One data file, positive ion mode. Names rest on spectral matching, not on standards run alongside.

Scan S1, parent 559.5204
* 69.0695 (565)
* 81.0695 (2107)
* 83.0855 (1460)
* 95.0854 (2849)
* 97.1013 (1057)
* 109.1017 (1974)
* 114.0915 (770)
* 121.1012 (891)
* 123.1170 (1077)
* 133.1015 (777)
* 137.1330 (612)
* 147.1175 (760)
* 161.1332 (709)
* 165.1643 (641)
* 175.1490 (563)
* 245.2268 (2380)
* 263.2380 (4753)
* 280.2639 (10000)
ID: Composition C36H67N2O2+; not identified further. Retention 14.8 min.
Annotated peaks: 69.0695 = C5H9+; 81.0695 = C6H9+; 83.0855 = C6H11+; 95.0854 = C7H11+; 97.1013 = C7H13+; 109.1017 = C8H13+; 114.0915 = C6H12NO+; 121.1012 = C9H13+; 123.1170 = C9H15+; 133.1015 = C10H13+; 137.1330 = C10H17+; 147.1175 = C11H15+; 161.1332 = C12H17+; 165.1643 = C12H21+; 175.1490 = C13H19+; 245.2268 = C18H29+; 263.2380 = C18H31O+; 280.2639 = C18H34NO+

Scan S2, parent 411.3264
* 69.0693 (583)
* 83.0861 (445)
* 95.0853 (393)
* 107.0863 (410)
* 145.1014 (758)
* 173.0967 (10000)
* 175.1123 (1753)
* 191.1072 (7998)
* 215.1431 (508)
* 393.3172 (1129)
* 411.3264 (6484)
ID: Composition C28H43O2+; not identified further. Retention 16.9 min.
Annotated peaks: 69.0693 = C5H9+; 83.0861 = C6H11+; 107.0863 = C8H11+; 145.1014 = C11H13+; 173.0967 = C12H13O+; 175.1123 = C12H15O+; 191.1072 = C12H15O2+; 215.1431 = C15H19O+; 393.3172 = C28H41O+; 411.3264 = C28H43O2+ (precursor)

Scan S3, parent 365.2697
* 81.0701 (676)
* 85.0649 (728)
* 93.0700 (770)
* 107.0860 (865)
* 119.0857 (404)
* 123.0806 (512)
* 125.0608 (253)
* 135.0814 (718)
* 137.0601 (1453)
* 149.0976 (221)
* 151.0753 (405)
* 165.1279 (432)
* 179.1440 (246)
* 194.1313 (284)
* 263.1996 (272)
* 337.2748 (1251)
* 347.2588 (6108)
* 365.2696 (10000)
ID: Composition C22H37O4+; not identified further. Retention 15.2 min.
Annotated peaks: 81.0701 = C6H9+; 85.0649 = C5H9O+; 93.0700 = C7H9+; 107.0860 = C8H11+; 119.0857 = C9H11+; 123.0806 = C8H11O+; 125.0608 = C7H9O2+; 135.0814 = C9H11O+; 137.0601 = C8H9O2+; 151.0753 = C9H11O2+; 165.1279 = C11H17O+; 179.1440 = C12H19O+; 263.1996 = C17H27O2+; 337.2748 = C21H37O3+; 347.2588 = C22H35O3+; 365.2696 = C22H37O4+ (precursor)

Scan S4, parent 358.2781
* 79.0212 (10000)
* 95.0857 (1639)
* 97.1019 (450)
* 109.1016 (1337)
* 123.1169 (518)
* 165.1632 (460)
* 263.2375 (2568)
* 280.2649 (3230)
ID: Ion C20H40NO2S+; neutral C20H39NO2S, RDBE 2; structure open. Retention 14.8 min.
Annotated peaks: 79.0212 = C2H7OS+; 95.0857 = C7H11+; 97.1019 = C7H13+; 109.1016 = C8H13+; 123.1169 = C9H15+; 165.1632 = C12H21+; 263.2375 = C18H31O+; 280.2649 = C18H34NO+

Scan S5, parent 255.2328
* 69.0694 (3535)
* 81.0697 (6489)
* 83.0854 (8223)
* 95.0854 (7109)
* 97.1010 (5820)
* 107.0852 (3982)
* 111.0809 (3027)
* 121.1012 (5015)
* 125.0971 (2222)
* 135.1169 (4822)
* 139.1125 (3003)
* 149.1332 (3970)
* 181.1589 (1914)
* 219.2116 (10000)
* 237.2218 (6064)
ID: Composition C16H31O2+; not identified further. Retention 15.6 min.
Annotated peaks: 69.0694 = C5H9+; 81.0697 = C6H9+; 83.0854 = C6H11+; 95.0854 = C7H11+; 97.1010 = C7H13+; 107.0852 = C8H11+; 111.0809 = C7H11O+; 121.1012 = C9H13+; 125.0971 = C8H13O+; 135.1169 = C10H15+; 139.1125 = C9H15O+; 181.1589 = C12H21O+; 219.2116 = C16H27+; 237.2218 = C16H29O+

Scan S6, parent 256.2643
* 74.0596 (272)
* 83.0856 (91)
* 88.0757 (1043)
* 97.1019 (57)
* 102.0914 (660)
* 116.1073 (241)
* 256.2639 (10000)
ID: Tentative: Palmitamide (C16H33NO, [M+H]+), CCCCCCCCCCCCCCCC(N)=O, or a close isomer. Shorthand FA 16:0 amide. The spectrum does not place double bonds or branches. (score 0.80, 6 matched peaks). Retention 15.5 min.
Annotated peaks: 74.0596 = C3H8NO+; 83.0856 = C6H11+; 88.0757 = C4H10NO+; 97.1019 = C7H13+; 102.0914 = C5H12NO+; 116.1073 = C6H14NO+; 256.2639 = C16H34NO+ (precursor)

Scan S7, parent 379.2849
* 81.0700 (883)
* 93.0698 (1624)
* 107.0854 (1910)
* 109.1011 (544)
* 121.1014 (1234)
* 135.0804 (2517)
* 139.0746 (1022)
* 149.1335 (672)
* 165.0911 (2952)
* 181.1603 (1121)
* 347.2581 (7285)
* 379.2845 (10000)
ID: Precursor ion composition C23H39O4+; no structure assigned. Retention 15.0 min.
Annotated peaks: 81.0700 = C6H9+; 93.0698 = C7H9+; 107.0854 = C8H11+; 109.1011 = C8H13+; 121.1014 = C9H13+; 135.0804 = C9H11O+; 139.0746 = C8H11O2+; 149.1335 = C11H17+; 165.0911 = C10H13O2+; 347.2581 = C22H35O3+; 379.2845 = C23H39O4+ (precursor)

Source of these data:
Species: Montastraea cavernosa
Instrument: impact II
Preparation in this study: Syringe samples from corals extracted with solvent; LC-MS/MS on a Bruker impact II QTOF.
This injection: material: coral syringe sample; treatment: control bag
Title: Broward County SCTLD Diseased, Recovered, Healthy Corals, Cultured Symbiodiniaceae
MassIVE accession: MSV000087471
